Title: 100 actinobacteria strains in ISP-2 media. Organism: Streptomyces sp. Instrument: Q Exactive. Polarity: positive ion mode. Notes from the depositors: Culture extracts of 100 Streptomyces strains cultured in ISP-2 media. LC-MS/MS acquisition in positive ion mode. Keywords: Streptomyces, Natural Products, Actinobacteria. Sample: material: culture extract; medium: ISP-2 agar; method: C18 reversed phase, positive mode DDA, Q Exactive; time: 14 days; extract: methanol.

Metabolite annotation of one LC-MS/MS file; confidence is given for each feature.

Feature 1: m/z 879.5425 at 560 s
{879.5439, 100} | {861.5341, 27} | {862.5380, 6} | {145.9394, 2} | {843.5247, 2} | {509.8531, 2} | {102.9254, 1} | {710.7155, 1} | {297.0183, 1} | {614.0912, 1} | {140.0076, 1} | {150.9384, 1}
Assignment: No confident match or formula.

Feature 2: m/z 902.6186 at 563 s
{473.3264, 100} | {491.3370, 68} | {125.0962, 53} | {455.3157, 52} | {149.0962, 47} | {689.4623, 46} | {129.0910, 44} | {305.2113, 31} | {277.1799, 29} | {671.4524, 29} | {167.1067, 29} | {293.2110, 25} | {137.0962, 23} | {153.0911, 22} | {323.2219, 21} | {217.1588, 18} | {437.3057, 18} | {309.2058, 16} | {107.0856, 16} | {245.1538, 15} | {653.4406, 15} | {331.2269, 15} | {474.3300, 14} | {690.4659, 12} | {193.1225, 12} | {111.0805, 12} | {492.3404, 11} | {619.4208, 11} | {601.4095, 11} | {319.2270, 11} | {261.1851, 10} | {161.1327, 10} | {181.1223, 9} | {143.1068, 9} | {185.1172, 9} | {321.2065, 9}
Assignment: Likely formula C48H84O14 ([M+NH4]+, ion C48H88NO14+). Estimated probability 0.95.
Peaks: 491.3370 C29H47O6+; 473.3264 C29H45O5+; 455.3157 C29H43O4+; 437.3057 C29H41O3+; 331.2269 C21H31O3+; 323.2219 C19H31O4+; 321.2065 C19H29O4+; 319.2270 C20H31O3+; 309.2058 C18H29O4+; 305.2113 C19H29O3+; 293.2110 C18H29O3+; 277.1799 C17H25O3+; 261.1851 C17H25O2+; 245.1538 C16H21O2+; 217.1588 C15H21O+; 193.1225 C12H17O2+; 185.1172 C10H17O3+; 181.1223 C11H17O2+; 167.1067 C10H15O2+; 161.1327 C12H17+; 153.0911 C9H13O2+; 149.0962 C10H13O+; 143.1068 C8H15O2+; 137.0962 C9H13O+; 129.0910 C7H13O2+; 125.0962 C8H13O+; 111.0805 C7H11O+; 107.0856 C8H11+

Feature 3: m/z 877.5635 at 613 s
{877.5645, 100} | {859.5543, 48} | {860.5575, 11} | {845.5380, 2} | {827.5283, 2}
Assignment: Likely formula C47H82O13 ([M+Na]+, ion C47H82NaO13+). Another ion of the same compound would help confirm this. Estimated probability 0.91.
Peaks: 877.5645 C47H82NaO13+ precursor; 859.5543 C47H80NaO12+ (loss of H2O); 845.5380 C46H78NaO12+ (loss of CH4O)

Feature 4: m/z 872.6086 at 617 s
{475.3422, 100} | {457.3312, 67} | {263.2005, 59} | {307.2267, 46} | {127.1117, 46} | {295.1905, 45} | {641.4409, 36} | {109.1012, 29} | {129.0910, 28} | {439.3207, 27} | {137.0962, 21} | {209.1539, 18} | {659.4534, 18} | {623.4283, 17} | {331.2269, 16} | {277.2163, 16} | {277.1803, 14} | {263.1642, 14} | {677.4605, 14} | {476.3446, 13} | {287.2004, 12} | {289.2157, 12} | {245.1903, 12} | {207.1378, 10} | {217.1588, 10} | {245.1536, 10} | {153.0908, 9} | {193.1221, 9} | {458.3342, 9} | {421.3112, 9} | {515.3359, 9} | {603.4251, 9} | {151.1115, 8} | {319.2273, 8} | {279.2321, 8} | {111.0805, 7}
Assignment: Likely formula C47H82O13 ([M+NH4]+, ion C47H86NO13+). Estimated probability 0.98.
Peaks: 475.3422 C29H47O5+; 457.3312 C29H45O4+; 439.3207 C29H43O3+; 421.3112 C29H41O2+; 331.2269 C21H31O3+; 319.2273 C20H31O3+; 307.2267 C19H31O3+; 295.1905 C17H27O4+; 289.2157 C19H29O2+; 287.2004 C19H27O2+; 279.2321 C18H31O2+; 277.2163 C18H29O2+; 277.1803 C17H25O3+; 263.2005 C17H27O2+; 263.1642 C16H23O3+; 245.1903 C17H25O+; 245.1536 C16H21O2+; 217.1588 C15H21O+; 209.1539 C13H21O2+; 207.1378 C13H19O2+; 193.1221 C12H17O2+; 153.0908 C9H13O2+; 151.1115 C10H15O+; 137.0962 C9H13O+; 129.0910 C7H13O2+; 127.1117 C8H15O+; 111.0805 C7H11O+; 109.1012 C8H13+

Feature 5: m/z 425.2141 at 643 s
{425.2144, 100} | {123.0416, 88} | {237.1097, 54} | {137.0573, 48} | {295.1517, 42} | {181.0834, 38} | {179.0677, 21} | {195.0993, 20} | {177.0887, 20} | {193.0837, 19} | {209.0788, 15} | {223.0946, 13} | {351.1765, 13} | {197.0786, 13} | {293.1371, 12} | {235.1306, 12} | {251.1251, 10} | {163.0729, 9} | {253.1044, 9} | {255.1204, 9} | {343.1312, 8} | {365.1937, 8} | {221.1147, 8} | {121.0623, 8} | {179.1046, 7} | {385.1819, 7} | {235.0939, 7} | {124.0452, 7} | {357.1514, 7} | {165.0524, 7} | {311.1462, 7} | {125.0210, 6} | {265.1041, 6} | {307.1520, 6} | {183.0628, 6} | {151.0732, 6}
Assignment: Likely formula C20H34O8 ([M+Na]+, ion C20H34NaO8+). Estimated probability 0.91.
Peaks: 425.2144 C20H34NaO8+ precursor; 385.1819 C17H30NaO8+ (loss of C3H4); 365.1937 C18H30NaO6+ (loss of C2H4O2); 357.1514 C15H26NaO8+ (loss of C5H8); 351.1765 C17H28NaO6+ (loss of C3H6O2); 311.1462 C14H24NaO6+; 307.1520 C15H24NaO5+; 295.1517 C14H24NaO5+; 293.1371 C14H22NaO5+; 265.1041 C12H18NaO5+; 255.1204 C11H20NaO5+; 253.1044 C11H18NaO5+; 251.1251 C12H20NaO4+; 237.1097 C11H18NaO4+; 235.1306 C12H20NaO3+; 235.0939 C11H16NaO4+; 223.0946 C10H16NaO4+; 221.1147 C11H18NaO3+; 209.0788 C9H14NaO4+; 197.0786 C8H14NaO4+; 195.0993 C9H16NaO3+; 193.0837 C9H14NaO3+; 183.0628 C7H12NaO4+; 181.0834 C8H14NaO3+; 179.1046 C9H16NaO2+; 179.0677 C8H12NaO3+; 177.0887 C9H14NaO2+; 165.0524 C7H10NaO3+; 163.0729 C8H12NaO2+; 151.0732 C7H12NaO2+; 137.0573 C6H10NaO2+; 125.0210 C4H6NaO3+; 123.0416 C5H8NaO2+; 121.0623 C6H10NaO+

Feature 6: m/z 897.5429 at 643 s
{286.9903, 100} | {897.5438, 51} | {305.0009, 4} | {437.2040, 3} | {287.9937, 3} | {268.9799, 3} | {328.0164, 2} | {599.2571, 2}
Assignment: Unassigned.

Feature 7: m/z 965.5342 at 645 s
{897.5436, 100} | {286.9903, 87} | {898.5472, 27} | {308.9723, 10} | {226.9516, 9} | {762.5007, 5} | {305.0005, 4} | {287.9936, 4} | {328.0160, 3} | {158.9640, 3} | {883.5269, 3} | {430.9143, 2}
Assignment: No annotation.

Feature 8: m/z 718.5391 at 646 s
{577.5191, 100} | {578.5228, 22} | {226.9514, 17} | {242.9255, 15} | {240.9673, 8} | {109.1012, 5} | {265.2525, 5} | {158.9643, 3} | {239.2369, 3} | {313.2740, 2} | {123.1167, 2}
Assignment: [M+H]+ of PE 34:1, C39H76NO8P (rule-based lipid annotation).
Peaks: 577.5191 C37H69O4+; 265.2525 C18H33O+; 109.1012 C8H13+
